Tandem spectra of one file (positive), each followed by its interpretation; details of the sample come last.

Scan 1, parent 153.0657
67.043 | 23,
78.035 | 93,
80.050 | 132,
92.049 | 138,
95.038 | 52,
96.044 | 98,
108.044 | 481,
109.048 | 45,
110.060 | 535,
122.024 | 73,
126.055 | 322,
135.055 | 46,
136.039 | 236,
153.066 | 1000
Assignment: [M+H]+ of C7H8N2O2. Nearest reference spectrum N1-Methyl-2-pyridone-5-carboxamide, Cn1cc(C(=N)O)ccc1=O; the fit is partial, so an isomer is as likely. Belongs to Organoheterocyclic compounds / Pyridines and derivatives. RT 22 s.
Peak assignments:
- 78.035 = C5H4N+ (loss of C2H5NO2)
- 80.050 = C5H6N+ (loss of C2H3NO2)
- 92.049 = C6H6N+ (loss of CH3NO2)
- 108.044 = C6H6NO+ (loss of CH3NO)
- 110.060 = C6H8NO+ (loss of HNCO)
- 122.024 = C6H4NO2+ (loss of CH5N)
- 135.055 = C7H7N2O+ (loss of H2O)
- 136.039 = C7H6NO2+ (loss of NH3)
- 153.066 = precursor

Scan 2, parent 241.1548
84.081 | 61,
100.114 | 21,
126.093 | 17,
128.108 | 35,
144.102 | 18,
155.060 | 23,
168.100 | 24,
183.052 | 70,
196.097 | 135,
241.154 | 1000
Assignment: Composition C12H21N2O3+; not identified further. (p = 0.95). RT 24 s.
Peak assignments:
- 84.081 = C5H10N+ (loss of C7H11NO3)
- 128.108 = C7H14NO+ (loss of C5H7NO2)
- 144.102 = C7H14NO2+ (loss of C5H7NO)
- 196.097 = C10H14NO3+ (loss of C2H7N)
- 241.154 = precursor

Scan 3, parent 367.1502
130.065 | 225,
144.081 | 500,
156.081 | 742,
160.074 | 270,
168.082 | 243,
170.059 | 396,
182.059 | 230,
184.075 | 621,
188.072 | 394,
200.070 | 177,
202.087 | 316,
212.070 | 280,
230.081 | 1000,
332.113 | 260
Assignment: [M+H]+ of C17H22N2O7. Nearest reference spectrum 1-beta-D-Glucopyranosyl-L-tryptophan, c12ccccc1n(C1OC(CO)C(O)C(O)C1O)cc2CC(N)C(=O)O; the fit is partial, so an isomer is as likely. (Nucleosides, nucleotides, and analogues / Nucleoside and nucleotide analogues). RT 27 s.
Peak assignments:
- 130.065 = C9H8N+
- 144.081 = C10H10N+
- 156.081 = C11H10N+
- 160.074 = C10H10NO+
- 168.082 = C12H10N+ (loss of C5H13NO7)
- 170.059 = C11H8NO+ (loss of C6H15NO6)
- 182.059 = C12H8NO+ (loss of C5H15NO6)
- 184.075 = C12H10NO+ (loss of C5H13NO6)
- 188.072 = C11H10NO2+ (loss of C6H13NO5)
- 200.070 = C12H10NO2+ (loss of C5H13NO5)
- 202.087 = C12H12NO2+ (loss of C5H11NO5)
- 230.081 = C13H12NO3+ (loss of C4H11NO4)
- 332.113 = C17H18NO6+ (loss of H2O + NH3)

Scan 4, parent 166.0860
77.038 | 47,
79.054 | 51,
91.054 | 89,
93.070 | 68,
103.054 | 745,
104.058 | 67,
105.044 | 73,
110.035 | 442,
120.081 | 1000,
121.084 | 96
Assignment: Level 3: C9H11NO2 | [M+H]+ | Phenylalanine or isomer | NC(Cc1ccccc1)C(=O)O. RT 29 s.
Peak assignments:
- 79.054 = C6H7+ (loss of C3H5NO2)
- 91.054 = C7H7+ (loss of C2H5NO2)
- 93.070 = C7H9+ (loss of C2H3NO2)
- 103.054 = C8H7+ (loss of CH5NO2)
- 120.081 = C8H10N+ (loss of CH2O2)

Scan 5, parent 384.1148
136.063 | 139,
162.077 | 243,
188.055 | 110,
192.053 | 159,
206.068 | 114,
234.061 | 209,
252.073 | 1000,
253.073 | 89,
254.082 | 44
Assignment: Putatively S-N6-succinyladenosine (C14H17N5O8, [M+H]+): O=C(O)CC(Nc1ncnc2c1ncn2C1OC(CO)C(O)C1O)C(=O)O. RT 39 s.
Peak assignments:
- 206.068 = C8H8N5O2+ (loss of C6H10O6)
- 252.073 = C9H10N5O4+ (*n1cnc2c(NC(CC(=O)O)C(=O)O)ncnc21)
- 253.073 = C13H9N4O2+ (loss of CH9NO6)

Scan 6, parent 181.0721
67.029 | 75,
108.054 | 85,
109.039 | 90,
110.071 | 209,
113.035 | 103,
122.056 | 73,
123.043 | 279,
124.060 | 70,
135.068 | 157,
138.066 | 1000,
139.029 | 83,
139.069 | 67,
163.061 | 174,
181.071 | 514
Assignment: Level 2: Theobromine | C7H8N4O2 | [M+H]+ | Cn1cnc2c1c(=O)[nH]c(=O)n2C. RT 41 s.
Peak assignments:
- 67.029 = C3H3N2+ (loss of C4H6N2O2)
- 108.054 = C5H6N3+ (loss of C2H3NO2)
- 109.039 = C5H5N2O+ (loss of C2H4N2O)
- 110.071 = C5H8N3+ (loss of C2HNO2)
- 113.035 = C4H5N2O2+ (loss of C3H4N2)
- 138.066 = C6H8N3O+ (loss of HNCO)
- 163.061 = C7H7N4O+ (loss of H2O)
- 181.071 = precursor

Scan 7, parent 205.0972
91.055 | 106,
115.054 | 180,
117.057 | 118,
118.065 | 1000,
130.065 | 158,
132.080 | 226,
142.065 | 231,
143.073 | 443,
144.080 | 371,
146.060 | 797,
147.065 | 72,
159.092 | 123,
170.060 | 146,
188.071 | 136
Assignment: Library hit: Tryptophan; C11H12N2O2; [M+H]+; NC(Cc1c[nH]c2ccccc12)C(=O)O. RT 53 s.
Peak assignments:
- 91.055 = C7H7+ (loss of C4H6N2O2)
- 115.054 = C9H7+ (loss of C2H6N2O2)
- 118.065 = C8H8N+ (*c1c[nH]c2ccccc12)
- 130.065 = C9H8N+ indolylmethyl (quinolinium)
- 132.080 = C9H10N+ (*Cc1c[nH]c2ccccc12)
- 142.065 = C10H8N+ (loss of CH5NO2)
- 144.080 = C10H10N+ (loss of CH3NO2)
- 146.060 = C9H8NO+ (loss of C2H5NO)
- 159.092 = C10H11N2+ tryptophan immonium
- 170.060 = C11H8NO+ (loss of H2O + NH3)
- 188.071 = C11H10NO2+ (loss of NH3)

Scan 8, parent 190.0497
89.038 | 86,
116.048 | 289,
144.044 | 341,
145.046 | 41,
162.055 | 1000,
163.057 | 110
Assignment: Kynurenic acid, C10H7NO3, [M+H]+, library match (level 2). SMILES O=C(O)c1cc(=O)c2ccccc2[nH]1 Could also be 1-oxo-1,2-dihydroisoquinoline-3-carboxylic acid (O=C(O)c1cc2ccccc2c(=O)[nH]1). RT 76 s.
Peak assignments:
- 89.038 = C7H5+ (loss of C3H3NO3)
- 116.048 = C8H6N+ (loss of C2H2O3)
- 144.044 = C9H6NO+ (loss of CH2O2)
- 162.055 = C9H8NO2+ (loss of CO)

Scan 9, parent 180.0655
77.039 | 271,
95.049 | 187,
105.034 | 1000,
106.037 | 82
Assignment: Composition C9H10NO3+; not identified further. Likely class: Benzene and substituted derivatives. (p = 1.00). RT 86 s.
Peak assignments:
- 77.039 = C6H5+ (loss of C3H5NO3)
- 95.049 = C6H7O+ (loss of C3H3NO2)
- 105.034 = C7H5O+ (loss of C2H5NO2)

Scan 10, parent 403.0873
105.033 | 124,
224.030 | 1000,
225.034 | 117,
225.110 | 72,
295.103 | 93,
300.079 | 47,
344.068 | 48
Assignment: Unassigned. RT 87 s.

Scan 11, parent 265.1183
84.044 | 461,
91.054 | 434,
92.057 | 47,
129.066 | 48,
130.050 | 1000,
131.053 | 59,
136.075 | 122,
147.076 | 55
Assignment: [M+H]+, C13H16N2O4, NC(=O)CCC(NC(=O)Cc1ccccc1)C(=O)O, Phenylacetylglutamine [level 2]. RT 104 s.
Peak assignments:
- 84.044 = C4H6NO+ (loss of C9H11NO3)
- 91.054 = C7H7+ benzyl/tropylium
- 129.066 = C5H9N2O2+ (loss of C8H8O2)
- 130.050 = C5H8NO3+ (*C(CCC(N)=O)C(=O)O)
- 136.075 = C8H10NO+ (*NC(=O)Cc1ccccc1)
- 147.076 = C5H11N2O3+ (*NC(CCC(N)=O)C(=O)O)

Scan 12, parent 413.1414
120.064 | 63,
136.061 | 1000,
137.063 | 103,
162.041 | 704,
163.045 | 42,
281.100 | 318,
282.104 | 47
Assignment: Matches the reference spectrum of N6-Threonylcarbamoyladenosine. Formula C15H20N6O8, ion [M+H]+, structure CC(O)C(NC(=O)Nc1ncnc2c1ncn2C1OC(CO)C(O)C1O)C(=O)O. (Nucleosides, nucleotides, and analogues / Purine nucleosides). RT 130 s.
Peak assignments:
- 162.041 = C6H4N5O+
- 281.100 = C10H13N6O4+ (*n1cnc2c(NC(=O)NC(C(=O)O)C(C)O)ncnc21)

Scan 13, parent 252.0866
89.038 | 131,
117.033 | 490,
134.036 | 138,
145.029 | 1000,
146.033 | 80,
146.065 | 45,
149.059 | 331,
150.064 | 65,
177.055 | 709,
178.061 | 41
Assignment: Composition C12H14NO5+; not identified further. (p = 0.99). RT 158 s.
Peak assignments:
- 89.038 = C7H5+ (loss of C5H9NO5)
- 117.033 = C8H5O+ (loss of C4H9NO4)
- 145.029 = C9H5O2+ (loss of C3H9NO3)
- 149.059 = C9H9O2+ (loss of C3H5NO3)
- 177.055 = C10H9O3+ (loss of C2H5NO2)

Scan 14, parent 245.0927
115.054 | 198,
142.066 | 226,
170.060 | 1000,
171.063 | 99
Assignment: Ion C13H13N2O3+, likely [M+H]+ of C13H12N2O3; structure open. Likely class: Carboxylic acids and derivatives. (p = 1.00). RT 201 s.
Candidates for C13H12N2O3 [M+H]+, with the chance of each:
- Indolyl-3-acryloylglycine, O=C(O)CNC(=O)C=Cc1c[nH]c2ccccc12: 0.30
- 2-[3-(1H-indol-2-yl)prop-2-enoylamino]acetic acid, O=C(O)CNC(=O)C=Cc1cc2ccccc2[nH]1: 0.18
- something else: 0.52
Peak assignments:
- 115.054 = C9H7+ (loss of C4H6N2O3)
- 142.066 = C10H8N+ (loss of C3H5NO3)
- 170.060 = C11H8NO+ (loss of C2H5NO2)

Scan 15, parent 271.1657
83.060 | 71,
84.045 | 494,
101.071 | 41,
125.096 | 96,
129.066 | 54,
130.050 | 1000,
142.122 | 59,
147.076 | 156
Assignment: Ion C13H23N2O4+, likely [M+H]+ of C13H22N2O4; structure open. (p = 0.94). RT 206 s.
Peak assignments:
- 83.060 = C4H7N2+ (loss of C9H16O4)
- 84.045 = C4H6NO+ (loss of C9H17NO3)
- 101.071 = C4H9N2O+ (loss of C9H14O3)
- 125.096 = C8H13O+ (loss of C5H10N2O3)
- 129.066 = C5H9N2O2+ (loss of C8H14O2)
- 130.050 = C5H8NO3+ (loss of C8H15NO)
- 142.122 = C8H16NO+ (loss of C5H7NO3)
- 147.076 = C5H11N2O3+ (loss of C8H12O)

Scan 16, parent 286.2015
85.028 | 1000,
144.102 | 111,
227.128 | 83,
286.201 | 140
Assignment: [M+H]+ of CAR 8:1, C15H27NO4 (rule-based lipid annotation). Double-bond position and branching are not determined. RT 217 s.
Peak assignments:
- 85.028 = C4H5O2+
- 144.102 = C7H14NO2+ (loss of C8H14O2)
- 227.128 = C12H19O4+ (loss of C3H9N)
- 286.201 = precursor

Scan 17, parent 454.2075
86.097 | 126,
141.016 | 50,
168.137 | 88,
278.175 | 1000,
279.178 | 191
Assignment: Ion C22H32NO9+, likely [M+H]+ of C22H31NO9; structure open. (p = 0.99). RT 227 s.
Candidates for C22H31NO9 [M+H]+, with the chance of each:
- O=C(O)C1OC(Oc2cc(CCCCC(=O)N3CCCCC3)ccc2O)C(O)C(O)C1O (in silico): 0.12
- O=C(O)C1OC(Oc2ccc(CCCCC(=O)N3CCCCC3)cc2O)C(O)C(O)C1O (in silico): 0.10
- something else: 0.78
Peak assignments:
- 86.097 = C5H12N+
- 168.137 = C10H18NO+
- 278.175 = C16H24NO3+ (loss of C6H8O6)

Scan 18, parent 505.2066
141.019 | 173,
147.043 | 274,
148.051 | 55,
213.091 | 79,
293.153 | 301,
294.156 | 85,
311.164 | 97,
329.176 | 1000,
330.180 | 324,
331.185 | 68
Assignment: Ion C26H33O10+, likely [M+H]+ of C26H32O10; structure open. (p = 0.92). RT 234 s.
Peak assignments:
- 141.019 = C6H5O4+
- 147.043 = C9H7O2+
- 213.091 = C14H13O2+
- 293.153 = C20H21O2+
- 311.164 = C20H23O3+ (loss of C6H10O7)
- 329.176 = C20H25O4+ (loss of C6H8O6)

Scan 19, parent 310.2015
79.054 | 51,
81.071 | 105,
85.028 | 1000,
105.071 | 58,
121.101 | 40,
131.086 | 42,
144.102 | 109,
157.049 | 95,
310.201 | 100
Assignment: acylcarnitine; CAR 10:3; C17H27NO4; [M+H]+. Double-bond position and branching are not determined. RT 235 s.
Peak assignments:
- 79.054 = C6H7+
- 81.071 = C6H9+
- 85.028 = C4H5O2+
- 105.071 = C8H9+
- 121.101 = C9H13+ (loss of C8H15NO4)
- 131.086 = C10H11+ (loss of C7H17NO4)
- 144.102 = C7H14NO2+ (loss of C10H14O2)
- 157.049 = C7H9O4+ (loss of C10H19N)
- 310.201 = precursor

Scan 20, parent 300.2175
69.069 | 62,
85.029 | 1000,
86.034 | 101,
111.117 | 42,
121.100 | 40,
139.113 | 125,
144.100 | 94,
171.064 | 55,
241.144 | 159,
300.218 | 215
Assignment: Composition C16H30NO4+; not identified further. (p = 1.00). RT 237 s.
Peak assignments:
- 69.069 = C5H9+
- 85.029 = C4H5O2+
- 111.117 = C8H15+ (loss of C8H15NO4)
- 121.100 = C9H13+ (loss of C7H17NO4)
- 171.064 = C8H11O4+ (loss of C8H19N)
- 241.144 = C13H21O4+ (loss of C3H9N)
- 300.218 = precursor

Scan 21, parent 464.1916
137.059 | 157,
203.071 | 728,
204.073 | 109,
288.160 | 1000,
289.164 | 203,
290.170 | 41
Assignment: Ion C23H30NO9+, likely [M+H]+ of C23H29NO9; structure open. Likely class: Organooxygen compounds. (p = 0.96). RT 238 s.
Candidates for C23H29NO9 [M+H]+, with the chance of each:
- COc1cc(C=CC=CC(=O)N2CCCCC2)ccc1OC1OC(C(=O)O)C(O)C(O)C1O (in silico): 0.21
- COc1ccc(C=CC=CC(=O)N2CCCCC2)cc1OC1OC(C(=O)O)C(O)C(O)C1O (in silico): 0.03
- something else: 0.76
Peak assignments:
- 137.059 = C8H9O2+
- 203.071 = C12H11O3+
- 288.160 = C17H22NO3+ (loss of C6H8O6)

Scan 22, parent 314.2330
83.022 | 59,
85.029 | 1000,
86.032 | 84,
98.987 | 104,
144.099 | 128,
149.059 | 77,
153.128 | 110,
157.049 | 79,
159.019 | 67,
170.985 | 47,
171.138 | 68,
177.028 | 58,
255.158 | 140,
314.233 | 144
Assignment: Composition C17H32NO4+; not identified further. Likely class: Fatty Acyls. (p = 1.00). RT 271 s.
Peak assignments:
- 85.029 = C4H5O2+
- 149.059 = C9H9O2+ (loss of C8H23NO2)
- 153.128 = C10H17O+ (loss of C7H15NO3)
- 157.049 = C7H9O4+ (loss of C10H23N)
- 171.138 = C10H19O2+ (loss of C7H13NO2)
- 255.158 = C14H23O4+ (loss of C3H9N)
- 314.233 = precursor

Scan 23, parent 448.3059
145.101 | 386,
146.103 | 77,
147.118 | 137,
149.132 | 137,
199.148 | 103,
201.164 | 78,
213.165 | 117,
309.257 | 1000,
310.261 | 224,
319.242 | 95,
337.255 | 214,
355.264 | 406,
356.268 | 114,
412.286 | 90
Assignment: Composition C26H42NO5+; not identified further. Likely class: Steroids and steroid derivatives. (p = 1.00). RT 301 s.
Peak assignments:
- 145.101 = C11H13+
- 149.132 = C11H17+
- 199.148 = C15H19+
- 201.164 = C15H21+
- 213.165 = C16H21+
- 309.257 = C23H33+ (loss of C3H9NO5)
- 319.242 = C24H31+ (loss of C2H11NO5)
- 337.255 = C24H33O+ (loss of C2H9NO4)
- 355.264 = C24H35O2+ (loss of C2H7NO3)
- 412.286 = C26H38NO3+ (loss of 2 H2O)

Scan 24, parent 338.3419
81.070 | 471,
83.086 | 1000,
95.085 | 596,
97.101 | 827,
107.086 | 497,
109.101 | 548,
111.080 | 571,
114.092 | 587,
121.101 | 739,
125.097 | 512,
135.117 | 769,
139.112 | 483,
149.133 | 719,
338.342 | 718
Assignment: Composition C22H44NO+; not identified further. Likely class: Fatty Acyls. (p = 1.00). RT 549 s.
Peak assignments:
- 81.070 = C6H9+
- 83.086 = C6H11+
- 95.085 = C7H11+
- 97.101 = C7H13+
- 107.086 = C8H11+
- 109.101 = C8H13+
- 111.080 = C7H11O+
- 114.092 = C6H12NO+
- 121.101 = C9H13+
- 125.097 = C8H13O+
- 135.117 = C10H15+
- 139.112 = C9H15O+ (loss of C13H29N)
- 149.133 = C11H17+ (loss of C11H27NO)
- 338.342 = precursor

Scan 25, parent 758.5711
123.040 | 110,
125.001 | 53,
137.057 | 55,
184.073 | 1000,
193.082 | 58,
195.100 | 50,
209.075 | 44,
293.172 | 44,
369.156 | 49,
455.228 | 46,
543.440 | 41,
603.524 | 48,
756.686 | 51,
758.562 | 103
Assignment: Fragments are those of a phosphatidylcholine. Mass fits PC 34:2, C42H80NO8P, as [M+H]+. RT 583 s.
Peak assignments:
- 184.073 = C5H15NO4P+
- 195.100 = C11H15O3+
- 293.172 = C17H25O4+
- 758.562 = precursor

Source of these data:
Species: Homo sapiens
MS platform: maXis
Study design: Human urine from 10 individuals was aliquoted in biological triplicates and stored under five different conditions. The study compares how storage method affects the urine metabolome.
This injection: treatment: storage in freezer for 1 month; material: urine
Title: Urine Storage Study 5.16.22
Tags: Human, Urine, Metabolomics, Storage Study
